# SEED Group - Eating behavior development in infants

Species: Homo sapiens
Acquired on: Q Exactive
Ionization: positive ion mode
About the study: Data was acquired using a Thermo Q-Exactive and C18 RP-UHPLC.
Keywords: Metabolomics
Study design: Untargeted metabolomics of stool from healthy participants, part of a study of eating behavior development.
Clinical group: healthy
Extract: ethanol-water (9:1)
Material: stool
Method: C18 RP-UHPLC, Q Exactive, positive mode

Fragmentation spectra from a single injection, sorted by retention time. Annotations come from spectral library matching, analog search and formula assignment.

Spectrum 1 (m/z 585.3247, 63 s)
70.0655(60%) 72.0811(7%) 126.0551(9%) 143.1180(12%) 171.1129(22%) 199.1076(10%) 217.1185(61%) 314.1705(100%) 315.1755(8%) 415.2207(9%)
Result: Ion C26H45N6O9+, likely [M+H]+ of C26H44N6O9; structure open. Confidence 0.99.

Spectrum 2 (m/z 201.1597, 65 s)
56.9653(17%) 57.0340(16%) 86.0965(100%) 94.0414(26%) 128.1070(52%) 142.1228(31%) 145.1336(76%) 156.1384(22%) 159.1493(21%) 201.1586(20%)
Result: Peaks explained: 145.1336 C7H17N2O+, 86.0965 C5H12N+. [M+H]+ of C10H20N2O2; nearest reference CCC(=O)NCCCCCNC(C)=O, or a close isomer.

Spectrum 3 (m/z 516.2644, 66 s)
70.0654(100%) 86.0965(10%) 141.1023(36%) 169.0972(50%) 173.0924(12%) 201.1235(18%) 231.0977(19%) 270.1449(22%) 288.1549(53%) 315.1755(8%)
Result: Peaks explained: 288.1549 C12H22N3O5+, 169.0972 C8H13N2O2+, 70.0654 C4H8N+. Ion C22H38N5O9+, likely [M+H]+ of C22H37N5O9; structure open. Likely class: Polypeptides. Confidence 0.98.
Chance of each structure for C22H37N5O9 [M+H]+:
  6% CC(C)CC(NC(=O)C(N)CC(=O)O)C(=O)N1CCCC1C(=O)NC(C)C(=O)NC(C(=O)O)C(C)O (in silico)
  5% CCC(C)C(NC(=O)C(N)CC(=O)O)C(=O)N1CCCC1C(=O)NC(C)C(=O)NC(C(=O)O)C(C)O (in silico)
  89% none of these

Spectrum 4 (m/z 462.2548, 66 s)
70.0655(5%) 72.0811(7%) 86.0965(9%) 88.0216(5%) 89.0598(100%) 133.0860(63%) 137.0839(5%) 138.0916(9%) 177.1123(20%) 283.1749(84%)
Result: Peaks explained: 283.1749 C12H27O7+, 177.1123 C8H17O4+, 89.0598 C4H9O2+. Ion C18H40NO12+, likely [M+NH4]+ of C18H36O12; structure open. Confidence 0.96.
Chance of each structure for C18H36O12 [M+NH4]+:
  20% OCCOCCOCCOCCOCCOCCOC1OC(CO)C(O)C(O)C1O (in silico)
  80% none of these

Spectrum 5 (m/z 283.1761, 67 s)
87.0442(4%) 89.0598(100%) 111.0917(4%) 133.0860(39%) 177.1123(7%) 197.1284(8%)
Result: Fragments: 177.1123 C8H17O4+, 89.0598 C4H9O2+, 87.0442 C4H7O2+. Putatively Hexaethylene glycol (C12H26O7, [M+H]+): OCCOCCOCCOCCOCCOCCO Co-elutes with 4, which gives this ion as a fragment: possibly formed in the source.

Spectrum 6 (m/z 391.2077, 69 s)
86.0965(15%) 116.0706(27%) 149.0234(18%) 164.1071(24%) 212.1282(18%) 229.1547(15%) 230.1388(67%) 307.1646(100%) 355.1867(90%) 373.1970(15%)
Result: Assigned ions: 355.1867 C17H27N2O6+, 307.1646 C16H23N2O4+, 230.1388 C11H20NO4+, 116.0706 C5H10NO2+. Ion C17H31N2O8+, likely [M+H]+ of C17H30N2O8; structure open. Likely class: Carboxylic acids and derivatives. Confidence 0.98.
Chance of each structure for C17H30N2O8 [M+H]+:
  15% CC(C)CC(NCC(=O)C(O)C(O)C(O)CO)C(=O)N1CCCC1C(=O)O (in silico)
  85% none of these

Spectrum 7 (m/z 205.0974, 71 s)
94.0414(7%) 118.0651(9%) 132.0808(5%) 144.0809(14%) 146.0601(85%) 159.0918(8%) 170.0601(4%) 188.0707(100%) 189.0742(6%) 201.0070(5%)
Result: Losses: H3N (ammonia) to 188.0707. Formula C11H12N2O2, ion [M+H]+. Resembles Tryptophan (OC(=O)C(N)Cc1c[nH]c2ccccc12) but not peak for peak; possibly an isomer. Could also be O=C(O)CNCc1c[nH]c2ccccc12.

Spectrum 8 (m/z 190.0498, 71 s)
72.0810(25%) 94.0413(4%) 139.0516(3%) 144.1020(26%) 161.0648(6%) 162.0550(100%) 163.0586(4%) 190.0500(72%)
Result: Ion C10H8NO3+, likely [M+H]+ of C10H7NO3; structure open. Confidence 0.96.
Chance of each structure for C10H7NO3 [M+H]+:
  30% Kynurenic acid, O=C(O)c1cc(=O)c2ccccc2[nH]1
  5% 8-hydroxy-2-quinolinecarboxylic acid, O=C(O)c1ccc2cccc(O)c2n1
  65% none of these

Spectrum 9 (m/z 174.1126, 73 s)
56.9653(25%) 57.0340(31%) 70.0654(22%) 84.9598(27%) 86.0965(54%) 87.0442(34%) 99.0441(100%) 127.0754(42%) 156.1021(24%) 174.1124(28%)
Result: Fragment formulas: 156.1021 C8H14NO2+, 127.0754 C7H11O2+, 99.0441 C5H7O2+, 87.0442 C4H7O2+, 86.0965 C5H12N+, 57.0340 C3H5O+. Ion C8H16NO3+, likely [M+H]+ of C8H15NO3; structure open. Confidence 0.82.

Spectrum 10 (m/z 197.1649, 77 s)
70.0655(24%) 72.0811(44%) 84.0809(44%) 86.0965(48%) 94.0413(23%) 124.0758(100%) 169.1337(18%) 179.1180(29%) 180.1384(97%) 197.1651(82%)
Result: Fragment formulas: 180.1384 C11H18NO+, 124.0758 C7H10NO+, 86.0965 C5H12N+, 84.0809 C5H10N+. The ion is C11H21N2O+. Confidence 0.95.

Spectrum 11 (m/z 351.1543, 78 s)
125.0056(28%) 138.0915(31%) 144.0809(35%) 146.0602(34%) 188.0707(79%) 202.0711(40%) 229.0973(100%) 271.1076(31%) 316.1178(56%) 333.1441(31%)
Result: Main product ions: 316.1178 C17H18NO5+, 229.0973 C13H13N2O2+, 202.0711 C8H12NO5+, 188.0707 C11H10NO2+, 146.0602 C9H8NO+, 144.0809 C10H10N+. Ion C17H23N2O6+, likely [M+H]+ of C17H22N2O6; structure open. Confidence 0.97.

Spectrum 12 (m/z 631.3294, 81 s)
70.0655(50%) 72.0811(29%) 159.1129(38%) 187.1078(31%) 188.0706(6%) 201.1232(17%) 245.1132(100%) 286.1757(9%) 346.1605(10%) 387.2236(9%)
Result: Assigned ions: 245.1132 C10H17N2O5+, 187.1078 C8H15N2O3+, 159.1129 C7H15N2O2+, 70.0655 C4H8N+. Ion C27H47N6O11+, likely [M+H]+ of C27H46N6O11; structure open. Confidence 0.99.

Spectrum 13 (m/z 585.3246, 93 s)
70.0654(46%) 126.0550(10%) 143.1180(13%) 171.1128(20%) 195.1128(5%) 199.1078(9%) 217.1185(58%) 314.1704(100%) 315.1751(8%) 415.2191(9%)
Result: Ion C26H45N6O9+, likely [M+H]+ of C26H44N6O9; structure open. Confidence 0.99.

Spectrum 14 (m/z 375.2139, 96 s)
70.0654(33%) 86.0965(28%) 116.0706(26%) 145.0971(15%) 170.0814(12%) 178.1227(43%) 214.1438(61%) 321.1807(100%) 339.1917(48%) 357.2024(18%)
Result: Assigned ions: 339.1917 C17H27N2O5+, 321.1807 C17H25N2O4+, 214.1438 C11H20NO3+. Ion C17H31N2O7+, likely [M+H]+ of C17H30N2O7; structure open. Confidence 0.95.

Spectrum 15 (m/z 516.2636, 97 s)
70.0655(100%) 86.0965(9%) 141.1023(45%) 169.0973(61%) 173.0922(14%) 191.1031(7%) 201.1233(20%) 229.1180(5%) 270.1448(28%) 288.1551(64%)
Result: Assigned ions: 288.1551 C12H22N3O5+, 70.0655 C4H8N+. Ion C22H38N5O9+, likely [M+H]+ of C22H37N5O9; structure open. Confidence 0.99.
Chance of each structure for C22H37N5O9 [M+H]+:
  6% CC(C)CC(NC(=O)C(N)CC(=O)O)C(=O)N1CCCC1C(=O)NC(C)C(=O)NC(C(=O)O)C(C)O (in silico)
  5% CCC(C)C(NC(=O)C(N)CC(=O)O)C(=O)N1CCCC1C(=O)NC(C)C(=O)NC(C(=O)O)C(C)O (in silico)
  89% none of these

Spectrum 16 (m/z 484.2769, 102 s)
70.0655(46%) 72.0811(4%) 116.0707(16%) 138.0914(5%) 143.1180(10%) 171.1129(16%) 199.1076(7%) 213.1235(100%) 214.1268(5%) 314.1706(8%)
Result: Assigned ions: 213.1235 C10H17N2O3+, 171.1129 C8H15N2O2+, 70.0655 C4H8N+. Ion C22H38N5O7+, likely [M+H]+ of C22H37N5O7; structure open. Confidence 0.99.
Chance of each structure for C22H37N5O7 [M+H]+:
  16% CC(N)C(=O)NC(C(=O)NC(C(=O)N1CCCC1C(=O)N1CCCC1C(=O)O)C(C)O)C(C)C (in silico)
  84% none of these

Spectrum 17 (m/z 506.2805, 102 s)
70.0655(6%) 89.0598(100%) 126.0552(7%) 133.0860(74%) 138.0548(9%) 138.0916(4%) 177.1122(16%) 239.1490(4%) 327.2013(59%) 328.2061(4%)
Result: Peaks explained: 327.2013 C14H31O8+, 177.1122 C8H17O4+, 89.0598 C4H9O2+. Ion C20H44NO13+, likely [M+NH4]+ of C20H40O13; structure open. Confidence 0.95.
Chance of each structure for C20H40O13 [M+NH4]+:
  20% OCCOCCOCCOCCOCCOCCOCCOC1OC(CO)C(O)C(O)C1O (in silico)
  80% none of these

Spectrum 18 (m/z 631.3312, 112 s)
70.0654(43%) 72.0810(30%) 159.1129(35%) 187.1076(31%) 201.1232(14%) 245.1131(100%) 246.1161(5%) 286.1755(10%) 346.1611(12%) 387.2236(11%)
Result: Assigned ions: 245.1131 C10H17N2O5+, 70.0654 C4H8N+. Ion C27H47N6O11+, likely [M+H]+ of C27H46N6O11; structure open. Confidence 0.99.

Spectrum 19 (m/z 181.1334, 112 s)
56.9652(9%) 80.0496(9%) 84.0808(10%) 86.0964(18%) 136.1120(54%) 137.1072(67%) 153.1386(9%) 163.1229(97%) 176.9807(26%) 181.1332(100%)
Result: Fragments: 163.1229 C10H15N2+, 137.1072 C8H13N2+. The ion is C10H17N2O+. Confidence 0.99.

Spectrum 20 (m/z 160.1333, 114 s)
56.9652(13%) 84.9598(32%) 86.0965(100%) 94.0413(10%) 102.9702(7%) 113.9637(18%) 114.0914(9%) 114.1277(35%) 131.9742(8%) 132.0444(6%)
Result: Main product ions: 114.1277 C7H16N+, 86.0965 C5H12N+. The ion is C8H18NO2+. Confidence 1.00.

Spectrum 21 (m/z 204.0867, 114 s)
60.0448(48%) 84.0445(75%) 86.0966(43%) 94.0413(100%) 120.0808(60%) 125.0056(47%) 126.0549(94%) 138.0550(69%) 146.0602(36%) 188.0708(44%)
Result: Fragment formulas: 138.0550 C7H8NO2+, 126.0549 C6H8NO2+, 84.0445 C4H6NO+. The ion is C8H14NO5+. Confidence 0.92.

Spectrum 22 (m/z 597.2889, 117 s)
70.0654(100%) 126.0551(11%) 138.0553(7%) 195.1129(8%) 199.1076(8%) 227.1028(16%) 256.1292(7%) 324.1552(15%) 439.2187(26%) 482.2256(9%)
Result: Fragments: 439.2187 C20H31N4O7+, 70.0654 C4H8N+. Ion C26H41N6O10+, likely [M+H]+ of C26H40N6O10; structure open. Confidence 0.98.

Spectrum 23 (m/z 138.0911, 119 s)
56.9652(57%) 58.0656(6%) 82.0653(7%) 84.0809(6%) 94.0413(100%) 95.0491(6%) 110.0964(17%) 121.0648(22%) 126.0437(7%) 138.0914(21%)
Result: Main product ions: 121.0648 C8H9O+, 110.0964 C7H12N+. The ion is C8H12NO+. Confidence 0.99.

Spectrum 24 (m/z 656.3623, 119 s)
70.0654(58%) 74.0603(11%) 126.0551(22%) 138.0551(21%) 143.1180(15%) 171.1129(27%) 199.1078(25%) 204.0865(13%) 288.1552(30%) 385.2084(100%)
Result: Main product ions: 288.1552 C12H22N3O5+, 171.1129 C8H15N2O2+, 70.0654 C4H8N+. Ion C29H50N7O10+, likely [M+H]+ of C29H49N7O10; structure open. Likely class: Polypeptides. Confidence 0.94.
Chance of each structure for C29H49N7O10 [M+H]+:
  15% CC(N)C(=O)NC(C(=O)NC(C(=O)N1CCCC1C(=O)N1CCCC1C(=O)NC(C(=O)NC(C)C(=O)O)C(C)O)C(C)O)C(C)C (in silico)
  85% none of these

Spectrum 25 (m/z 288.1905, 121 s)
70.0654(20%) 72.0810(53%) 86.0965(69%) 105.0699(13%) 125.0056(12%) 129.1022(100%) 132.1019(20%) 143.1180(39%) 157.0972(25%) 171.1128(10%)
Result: Assigned ions: 143.1180 C7H15N2O+, 129.1022 C6H13N2O+, 86.0965 C5H12N+, 72.0810 C4H10N+. Ion C13H26N3O4+, likely [M+H]+ of C13H25N3O4; structure open. Confidence 0.98.
Chance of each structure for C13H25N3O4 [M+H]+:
  7% Gly-Ile-Val, CCC(C)C(NC(=O)CN)C(=O)NC(C(=O)O)C(C)C
  6% Gly-Val-Ile, CCC(C)C(NC(=O)C(NC(=O)CN)C(C)C)C(=O)O
  87% none of these

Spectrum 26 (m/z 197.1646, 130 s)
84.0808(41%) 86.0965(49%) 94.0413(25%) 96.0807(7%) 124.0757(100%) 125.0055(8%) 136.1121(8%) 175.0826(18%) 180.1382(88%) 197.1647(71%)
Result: Main product ions: 180.1382 C11H18NO+, 124.0757 C7H10NO+, 86.0965 C5H12N+. The ion is C11H21N2O+. Confidence 0.95.

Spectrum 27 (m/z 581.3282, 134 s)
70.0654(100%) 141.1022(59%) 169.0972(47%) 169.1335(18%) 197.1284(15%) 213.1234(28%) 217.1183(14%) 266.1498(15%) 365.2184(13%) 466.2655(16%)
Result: Peaks explained: 169.0972 C8H13N2O2+, 141.1022 C7H13N2O+, 70.0654 C4H8N+. Ion C27H45N6O8+, likely [M+H]+ of C27H44N6O8; structure open. Likely class: Polypeptides. Confidence 0.99.
Chance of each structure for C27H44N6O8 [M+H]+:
  15% CC(N)C(=O)N1CCCC1C(=O)N1CCCC1C(=O)NC(C(=O)NC(C(=O)N1CCCC1C(=O)O)C(C)O)C(C)C (in silico)
  85% none of these

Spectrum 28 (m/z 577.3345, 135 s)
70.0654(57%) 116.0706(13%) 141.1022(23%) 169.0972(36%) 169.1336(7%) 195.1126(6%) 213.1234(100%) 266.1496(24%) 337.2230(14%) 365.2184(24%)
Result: Fragment formulas: 266.1496 C13H20N3O3+, 213.1234 C10H17N2O3+, 169.0972 C8H13N2O2+, 70.0654 C4H8N+. Ion C28H45N6O7+, likely [M+H]+ of C28H44N6O7; structure open. Likely class: Polypeptides. Confidence 0.97.
Chance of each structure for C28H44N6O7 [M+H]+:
  19% CC(N)C(=O)N1CCCC1C(=O)N1CCCC1C(=O)NC(C(=O)N1CCCC1C(=O)N1CCCC1C(=O)O)C(C)C (in silico)
  81% none of these

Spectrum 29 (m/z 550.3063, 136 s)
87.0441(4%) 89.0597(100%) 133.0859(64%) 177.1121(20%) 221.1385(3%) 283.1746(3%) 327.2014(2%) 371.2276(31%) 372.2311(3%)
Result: Fragments: 371.2276 C16H35O9+, 177.1121 C8H17O4+, 89.0597 C4H9O2+. Ion C22H48NO14+, likely [M+NH4]+ of C22H44O14; structure open. Confidence 0.99.
Chance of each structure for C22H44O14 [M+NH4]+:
  20% OCCOCCOCCOCCOCCOCCOCCOCCOC1OC(CO)C(O)C(O)C1O (in silico)
  80% none of these

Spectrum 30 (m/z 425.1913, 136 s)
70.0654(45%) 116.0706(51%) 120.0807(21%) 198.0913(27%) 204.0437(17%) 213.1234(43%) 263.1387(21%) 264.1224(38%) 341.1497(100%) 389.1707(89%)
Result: Peaks explained: 389.1707 C20H25N2O6+, 341.1497 C19H21N2O4+, 116.0706 C5H10NO2+. Ion C20H29N2O8+, likely [M+H]+ of C20H28N2O8; structure open. Confidence 0.93.
Chance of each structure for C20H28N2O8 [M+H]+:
  13% O=C(CNC(Cc1ccccc1)C(=O)N1CCCC1C(=O)O)C(O)C(O)C(O)CO (in silico)
  4% O=C(O)C1CCCN1C(=O)C(Cc1ccccc1)NCC1(O)OC(CO)C(O)C1O (in silico)
  83% none of these
